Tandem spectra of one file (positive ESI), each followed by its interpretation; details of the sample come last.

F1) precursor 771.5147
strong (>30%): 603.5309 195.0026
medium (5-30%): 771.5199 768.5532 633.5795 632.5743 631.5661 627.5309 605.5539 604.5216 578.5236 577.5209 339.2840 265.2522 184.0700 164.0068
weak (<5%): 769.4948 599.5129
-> C40H77NaO10P+; most likely C40H77O10P as [M+Na]+. No structure assigned. Class: Glycerophospholipids. Estimated probability 0.93. Observed at 8.7 min.
Assigned peaks: 195.0026 C3H9NaO6P+; 265.2522 C18H33O+; 577.5209 C37H69O4+; 599.5129 C34H73NaO4P+; 603.5309 C37H72NaO4+; 627.5309 C39H72NaO4+; 631.5661 C39H76NaO4+; 771.5199 C40H77NaO10P+ (precursor)

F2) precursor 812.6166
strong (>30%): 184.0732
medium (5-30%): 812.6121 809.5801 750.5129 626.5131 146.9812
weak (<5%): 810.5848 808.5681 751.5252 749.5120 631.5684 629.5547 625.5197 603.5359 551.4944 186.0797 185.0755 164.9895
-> C46H87NO8P+; most likely C46H86NO8P as [M+H]+. No structure assigned. Class: Glycerophospholipids. Estimated probability 0.93. Observed at 9.5 min.
Assigned peaks: 626.5131 C33H73NO7P+; 812.6121 C46H87NO8P+ (precursor)

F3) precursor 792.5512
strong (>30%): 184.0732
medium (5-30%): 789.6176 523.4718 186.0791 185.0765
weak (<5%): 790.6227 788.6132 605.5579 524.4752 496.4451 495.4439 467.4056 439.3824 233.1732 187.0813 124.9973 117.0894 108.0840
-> The ion is C45H79NO8P+. Class: Glycerophospholipids. Estimated probability 0.97. Observed at 10.6 min.
Assigned peaks: 523.4718 C33H63O4+

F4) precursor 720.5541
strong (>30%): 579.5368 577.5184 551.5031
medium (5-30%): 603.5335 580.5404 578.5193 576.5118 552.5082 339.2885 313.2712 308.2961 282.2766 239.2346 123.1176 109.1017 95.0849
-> Lipid: PE 34:0 (C39H78NO8P, [M+H]+). Observed at 8.7 min.
Assigned peaks: 95.0849 C7H11+; 109.1017 C8H13+; 123.1176 C9H15+; 308.2961 C20H38NO+; 339.2885 C21H39O3+; 551.5031 C35H67O4+; 576.5118 C33H71NO4P+; 577.5184 C37H69O4+; 579.5368 C37H71O4+

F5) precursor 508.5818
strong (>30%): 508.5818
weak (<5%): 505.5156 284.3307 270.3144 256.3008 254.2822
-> The ion is C35H74N+. Class: Organonitrogen compounds. Estimated probability 0.99. Observed at 10.7 min.
Ranked candidates: heptadecyl-hexadecyl-dimethylazanium, CCCCCCCCCCCCCCCCC[N+](C)(C)CCCCCCCCCCCCCCCC as [M]+, p=0.30; N-hexadecyl-N-methyloctadecan-1-amine, CCCCCCCCCCCCCCCCCCN(C)CCCCCCCCCCCCCCCC as [M+H]+, p=0.10; heptadecan-2-yl-hexadecyl-dimethylazanium, CCCCCCCCCCCCCCCC[N+](C)(C)C(C)CCCCCCCCCCCCCCC as [M]+, p=0.07; N-heptadecan-2-yloctadecan-1-amine, CCCCCCCCCCCCCCCCCCNC(C)CCCCCCCCCCCCCCC as [M+H]+, p=0.04; none of these, p=0.49
Assigned peaks: 256.3008 C17H38N+; 270.3144 C18H40N+; 284.3307 C19H42N+; 508.5818 C35H74N+ (precursor)

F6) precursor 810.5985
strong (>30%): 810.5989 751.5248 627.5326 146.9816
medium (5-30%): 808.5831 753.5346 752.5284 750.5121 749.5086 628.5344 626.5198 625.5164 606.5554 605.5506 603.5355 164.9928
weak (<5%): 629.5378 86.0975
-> The ion is C44H86NNaO8P+. Estimated probability 0.94. Observed at 13.1 min.
Assigned peaks: 146.9816 C2H5NaO4P+; 164.9928 C2H7NaO5P+; 751.5248 C41H77NaO8P+ (loss of C3H9N); 810.5989 C44H86NNaO8P+ (precursor)

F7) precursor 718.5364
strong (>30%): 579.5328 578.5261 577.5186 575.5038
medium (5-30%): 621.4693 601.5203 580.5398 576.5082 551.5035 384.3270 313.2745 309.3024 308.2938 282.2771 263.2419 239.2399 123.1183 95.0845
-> phosphatidylethanolamine; PE 34:1; C39H76NO8P; [M+H]+. Sum composition; the individual chains are not resolved. Observed at 9.6 min.
Assigned peaks: 308.2938 C20H38NO+; 313.2745 C19H37O3+; 384.3270 C26H42NO+; 551.5035 C35H67O4+; 575.5038 C37H67O4+; 577.5186 C37H69O4+; 578.5261 C33H73NO4P+; 579.5328 C37H71O4+

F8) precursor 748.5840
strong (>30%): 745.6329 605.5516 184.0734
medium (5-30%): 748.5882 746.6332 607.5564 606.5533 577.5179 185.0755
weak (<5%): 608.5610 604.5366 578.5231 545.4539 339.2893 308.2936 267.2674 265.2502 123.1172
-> Level 3: PC 33:0 | C41H82NO8P | [M+H]+. Observed at 10.1 min.
Assigned peaks: 339.2893 C21H39O3+; 577.5179 C37H69O4+; 605.5516 C39H73O4+; 748.5882 C41H83NO8P+ (precursor)

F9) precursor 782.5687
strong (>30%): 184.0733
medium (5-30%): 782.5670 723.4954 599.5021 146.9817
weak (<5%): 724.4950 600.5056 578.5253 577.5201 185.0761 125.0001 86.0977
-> The ion is C42H82NNaO8P+. Class: Glycerophospholipids. Estimated probability 0.97. Observed at 9.9 min.
Assigned peaks: 146.9817 C2H5NaO4P+; 723.4954 C39H73NaO8P+ (loss of C3H9N); 782.5670 C42H82NNaO8P+ (precursor)

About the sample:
Acquired on: maXis
Study design: Global FoodOmics survey of grain, nut, seed and legume foods, each extracted with ethanol and profiled by untargeted LC-MS/MS. The runs compare food types; no intervention is applied.
Method: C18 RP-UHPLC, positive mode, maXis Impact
Run type: blank
Project: GFOP - Food - Plate11 grain nut
Keywords: Global FoodOmics, GFOP, food, grain, nut, metabolome
